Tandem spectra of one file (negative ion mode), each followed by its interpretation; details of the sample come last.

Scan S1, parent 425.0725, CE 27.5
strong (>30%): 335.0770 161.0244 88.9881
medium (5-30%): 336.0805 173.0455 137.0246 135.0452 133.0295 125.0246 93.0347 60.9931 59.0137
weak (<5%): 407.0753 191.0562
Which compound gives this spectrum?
C18H17O12- fits the precursor and fragments; [M-H]- of C18H18O12. Structure not assigned.
Assigned peaks: 59.0137 C2H3O2- | 60.9931 CHO3- | 88.9881 C2HO4- | 93.0347 C6H5O- | 125.0246 C6H5O3- | 133.0295 C8H5O2- | 135.0452 C8H7O2- | 137.0246 C7H5O3- | 161.0244 C9H5O3- | 173.0455 C7H9O5- | 191.0562 C7H11O6- | 335.0770 C16H15O8- loss of C2H2O4

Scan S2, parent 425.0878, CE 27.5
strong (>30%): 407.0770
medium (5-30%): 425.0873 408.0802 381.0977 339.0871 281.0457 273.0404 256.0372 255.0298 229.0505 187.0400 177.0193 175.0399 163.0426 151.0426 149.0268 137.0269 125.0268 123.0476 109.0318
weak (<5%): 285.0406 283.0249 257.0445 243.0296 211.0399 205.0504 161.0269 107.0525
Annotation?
Ion C22H17O9-, likely [M-H]- of C22H18O9; structure open.
Assigned peaks: 175.0399 C10H7O3- | 177.0193 C9H5O4- | 187.0400 C11H7O3- | 205.0504 C11H9O4- | 211.0399 C13H7O3- | 229.0505 C13H9O4- | 243.0296 C13H7O5- | 256.0372 C14H8O5-• | 273.0404 C14H9O6- | 281.0457 C16H9O5- | 285.0406 C15H9O6- | 339.0871 C19H15O6- loss of C3H2O3 | 381.0977 C21H17O7- loss of CO2 | 407.0770 C22H15O8- loss of H2O | 425.0873 C22H17O9- (precursor)

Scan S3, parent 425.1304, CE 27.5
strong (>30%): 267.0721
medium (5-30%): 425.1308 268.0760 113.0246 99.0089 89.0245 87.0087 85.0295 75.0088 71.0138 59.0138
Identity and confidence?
Best ion formula, uncertain: C16H25O13-.
Assigned peaks: 59.0138 C2H3O2- | 71.0138 C3H3O2- | 75.0088 C2H3O3- | 85.0295 C4H5O2- | 87.0087 C3H3O3- | 89.0245 C3H5O3- | 99.0089 C4H3O3- | 113.0246 C5H5O3- | 267.0721 C9H15O9- | 425.1308 C16H25O13- (precursor)

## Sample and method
Species named by the depositors: Tamarindus indica
MS platform: Q Exactive
Data set: Reference metabolome of Tamarindus indica, several tissues, redundant spectra removed
